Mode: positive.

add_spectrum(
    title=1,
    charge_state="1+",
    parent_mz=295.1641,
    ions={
    70.0654: 2,
    72.0810: 3,
    84.0808: (6, "C5H10N+"),
    86.0964: (8, "C5H12N+"),
    91.0541: 4,
    119.0490: (6, "C8H7O+ (C7H16N2O3 lost)"),
    120.0807: 1,
    121.0647: 3,
    129.1022: 2,
    130.0498: 1,
    130.0863: 1,
    132.1018: 2,
    136.0756: (100, "C8H10NO+ (C7H13NO3 lost)"),
    137.0791: 3,
    150.0774: 25,
    211.1437: 2,
    235.1416: 2,
    249.1594: 1,
    253.0318: 2,
    277.1519: 5,
    295.1635: (11, "precursor")
}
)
H-Tyr-Ile-OH, CCC(C)C(NC(=O)C(N)Cc1ccc(O)cc1)C(=O)O or a close isomer (C15H22N2O4, [M+H]+). Class: Carboxylic acids and derivatives. (p = 0.91). It comes off at 99 s.
Chance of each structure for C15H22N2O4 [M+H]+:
- H-Tyr-Ile-OH, CCC(C)C(NC(=O)C(N)Cc1ccc(O)cc1)C(=O)O (0.16)
- H-Tyr-Leu-OH, CC(C)CC(NC(=O)C(N)Cc1ccc(O)cc1)C(=O)O (0.09)
- other (0.75)

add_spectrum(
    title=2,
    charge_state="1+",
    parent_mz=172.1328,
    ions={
    56.9652: 26,
    69.0701: (16, "C5H9+ (C4H9NO2 lost)"),
    70.0654: (17, "C4H8N+ (C5H10O2 lost)"),
    71.0493: (11, "C4H7O+ (C5H11NO lost)"),
    72.0810: (25, "C4H10N+ (C5H8O2 lost)"),
    84.0808: (36, "C5H10N+ (C4H8O2 lost)"),
    84.9597: 19,
    85.0648: (11, "C5H9O+ (C4H9NO lost)"),
    86.0600: (15, "C4H8NO+ (C5H10O lost)"),
    86.0964: (37, "C5H12N+ (C4H6O2 lost)"),
    87.0678: 9,
    88.0756: (18, "C4H10NO+ (C5H8O lost)"),
    91.0541: (100, "C7H7+ (C2H11NO2 lost)"),
    98.0963: (12, "C6H12N+ (C3H6O2 lost)"),
    100.0756: (9, "C5H10NO+ (C4H8O lost)"),
    101.0837: 9,
    104.0306: 9,
    112.0756: (10, "C6H10NO+ (C3H8O lost)"),
    112.1120: (30, "C7H14N+ (C2H4O2 lost)"),
    113.0358: 24,
    114.0913: (28, "C6H12NO+ (C3H6O lost)"),
    126.0912: (18, "C7H12NO+ (C2H6O lost)"),
    126.1275: (8, "C8H16N+ (CH2O2 lost)"),
    128.1068: (11, "C7H14NO+ (C2H4O lost)"),
    130.0862: (13, "C6H12NO2+ (C3H6 lost)"),
    131.1178: 16,
    139.0180: 12,
    142.0175: 13,
    144.0807: 24,
    147.0440: 9,
    154.0861: 8,
    154.1224: (25, "C9H16NO+ (H2O lost)"),
    158.0122: 12,
    160.0280: 11,
    161.0412: 8,
    172.1330: (58, "precursor")
}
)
Ion formula C9H18NO2+; adduct and structure open. (p = 0.99). It comes off at 85 s.

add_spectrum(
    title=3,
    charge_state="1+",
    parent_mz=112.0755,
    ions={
    55.0183: 1,
    55.0546: (1, "C4H7+ (C2H3NO lost)"),
    56.9652: 8,
    65.0389: 1,
    67.0545: (10, "C5H7+ (CH3NO lost)"),
    68.0497: 1,
    69.0701: (21, "C5H9+ (HNCO lost)"),
    70.0127: 1,
    70.0289: (4, "C3H4NO+ (C3H6 lost)"),
    70.0653: (11, "C4H8N+ (C2H2O lost)"),
    70.9419: 1,
    71.0493: (3, "C4H7O+ (C2H3N lost)"),
    79.0179: 9,
    83.0491: (1, "C5H7O+ (CH3N lost)"),
    83.0603: 1,
    84.0151: 1,
    84.0808: (7, "C5H10N+ (CO lost)"),
    88.0231: 5,
    94.0650: (5, "C6H8N+ (H2O lost)"),
    95.0491: (9, "C6H7O+ (NH3 lost)"),
    95.0602: 8,
    96.0079: 3,
    97.0521: 1,
    110.0122: 1,
    112.0755: (100, "precursor")
}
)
Ion formula C6H10NO+; adduct and structure open. (p = 1.00). It comes off at 89 s.

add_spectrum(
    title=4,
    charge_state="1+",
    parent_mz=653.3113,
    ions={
    70.0654: (33, "C4H8N+"),
    72.0809: (7, "C4H10N+"),
    86.0968: (9, "C5H12N+"),
    87.0633: 6,
    116.0701: (7, "C5H10NO2+"),
    126.0550: (28, "C6H8NO2+"),
    138.0548: (31, "C7H8NO2+"),
    144.8553: 7,
    177.0493: 26,
    183.1120: (7, "C9H15N2O2+"),
    263.0157: 7,
    265.1208: 6,
    335.1669: 8,
    381.2113: 8,
    427.2173: 8,
    480.2408: 13,
    524.2672: (9, "C22H39N5NaO8+ (C5H7NO3 lost)"),
    537.8231: 8,
    653.3112: (100, "precursor")
}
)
Likely formula C27H46N6O11 ([M+Na]+, ion C27H46N6NaO11+). Another ion of the same compound would help confirm this. (p = 0.92). It comes off at 99 s.

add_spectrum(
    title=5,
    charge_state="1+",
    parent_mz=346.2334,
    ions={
    69.0701: 2,
    70.0654: (19, "C4H8N+"),
    72.0810: (18, "C4H10N+"),
    74.0601: 2,
    84.0444: 4,
    84.0808: (9, "C5H10N+"),
    85.0285: 2,
    86.0964: (100, "C5H12N+"),
    87.0995: 4,
    88.0392: 3,
    89.0595: 3,
    116.0705: (13, "C5H10NO2+"),
    117.0743: 4,
    118.0862: 3,
    120.0655: 2,
    120.0805: 3,
    129.1020: (11, "C6H13N2O+"),
    130.0500: 3,
    141.1021: (5, "C7H13N2O+"),
    143.1174: 3,
    144.0807: (5, "C10H10N+"),
    144.1017: 3,
    156.1018: 3,
    169.0974: 3,
    183.1125: (5, "C9H15N2O2+ (C7H17NO3 lost)"),
    186.1236: (10, "C8H16N3O2+ (C8H16O3 lost)"),
    199.1803: (31, "C11H23N2O+ (C5H9NO4 lost)"),
    200.1391: (6, "C9H18N3O2+ (C7H14O3 lost)"),
    201.1231: (24, "C9H17N2O3+ (C7H15NO2 lost)"),
    202.1262: 4,
    215.1393: (4, "C10H19N2O3+ (C6H13NO2 lost)"),
    227.1752: (9, "C12H23N2O2+ (C4H9NO3 lost)"),
    229.1175: 3,
    250.0723: 3,
    253.1541: 2,
    328.2260: 2
}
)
Likely formula C16H31N3O5 ([M+H]+, ion C16H32N3O5+). Class: Polypeptides. (p = 0.94). It comes off at 95 s.

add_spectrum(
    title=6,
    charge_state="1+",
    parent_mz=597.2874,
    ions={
    70.0653: (100, "C4H8N+"),
    72.0810: 2,
    74.0603: 2,
    84.0444: (5, "C4H6NO+"),
    86.0963: (5, "C5H12N+"),
    98.0599: 4,
    102.0547: (5, "C4H8NO2+"),
    110.0711: 1,
    116.0707: (8, "C5H10NO2+"),
    126.0548: (11, "C6H8NO2+"),
    127.0865: (5, "C6H11N2O+"),
    131.0818: 1,
    136.0760: 1,
    138.0546: 4,
    155.0819: 2,
    159.0765: (5, "C6H11N2O3+"),
    167.1162: 2,
    177.0499: 4,
    186.0747: 1,
    195.1126: (7, "C10H15N2O2+"),
    199.1073: (7, "C9H15N2O3+"),
    204.0866: 1,
    212.1387: 2,
    213.1232: 2,
    227.1024: (18, "C10H15N2O4+"),
    233.1481: 1,
    238.1195: 2,
    256.1289: (6, "C11H18N3O4+"),
    296.1592: 3,
    324.1549: (14, "C15H22N3O5+"),
    342.1662: (6, "C15H24N3O6+"),
    353.1857: 1,
    439.2179: (22, "C20H31N4O7+ (C6H10N2O3 lost)"),
    440.2198: 2,
    482.2263: 8,
    597.2855: (1, "precursor")
}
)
Likely formula C26H40N6O10 ([M+H]+, ion C26H41N6O10+). Class: Polypeptides. (p = 0.98). It comes off at 101 s.

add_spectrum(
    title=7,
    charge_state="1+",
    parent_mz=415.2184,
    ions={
    70.0654: (81, "C4H8N+"),
    71.0687: 1,
    72.0810: (34, "C4H10N+"),
    74.0602: (9, "C3H8NO+"),
    84.0444: 1,
    84.0807: 2,
    86.0964: (13, "C5H12N+"),
    89.0596: (9, "C4H9O2+"),
    114.0549: 2,
    116.0705: (41, "C5H10NO2+"),
    131.1178: 1,
    132.1017: 1,
    133.0857: (5, "C6H13O3+"),
    141.1017: 3,
    143.1178: 1,
    171.1127: 2,
    171.1490: (30, "C9H19N2O+"),
    183.1127: 2,
    183.1495: 2,
    187.1075: (100, "C8H15N2O3+"),
    188.1114: 3,
    199.1075: (8, "C9H15N2O3+"),
    199.1438: (26, "C10H19N2O2+"),
    201.1231: (22, "C9H17N2O3+"),
    211.1439: 1,
    217.1182: (40, "C9H17N2O4+ (C9H14N2O3 lost)"),
    227.1023: 4,
    229.1194: 3,
    229.1543: (6, "C11H21N2O3+ (C7H10N2O4 lost)"),
    245.1128: 2,
    255.1684: 2,
    256.1649: 2,
    283.1744: 2,
    298.1748: 3,
    300.1909: (11, "C14H26N3O4+ (C4H5NO3 lost)"),
    397.2444: 3
}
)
Likely formula C18H30N4O7 ([M+H]+, ion C18H31N4O7+). (p = 0.92). It comes off at 87 s.

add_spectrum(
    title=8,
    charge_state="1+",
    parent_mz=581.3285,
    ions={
    70.0654: (63, "C4H8N+"),
    71.0687: 1,
    72.0810: 4,
    86.0964: 3,
    110.0709: 2,
    115.0864: 3,
    116.0705: (16, "C5H10NO2+"),
    120.0807: 1,
    126.0545: 1,
    136.0759: 1,
    141.1020: (6, "C7H13N2O+"),
    145.0969: 1,
    155.0811: 2,
    169.0972: (7, "C8H13N2O2+"),
    169.1335: (20, "C9H17N2O+"),
    173.0918: 3,
    197.1284: (8, "C10H17N2O2+"),
    213.1233: (100, "C10H17N2O3+"),
    214.1263: 3,
    252.1339: (7, "C12H18N3O3+"),
    270.1432: 5,
    341.2186: (4, "C16H29N4O4+"),
    369.2116: (4, "C17H29N4O5+"),
    409.2435: 1,
    466.2662: 1
}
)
Likely formula C27H44N6O8 ([M+H]+, ion C27H45N6O8+). Class: Polypeptides. (p = 0.98). It comes off at 101 s.

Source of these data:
Source: Homo sapiens
MS platform: Q Exactive
Study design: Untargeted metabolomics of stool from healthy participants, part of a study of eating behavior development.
Clinical group: healthy
Extract: ethanol-water (9:1)
Material: stool
Method: C18 RP-UHPLC, Q Exactive, positive mode
Title: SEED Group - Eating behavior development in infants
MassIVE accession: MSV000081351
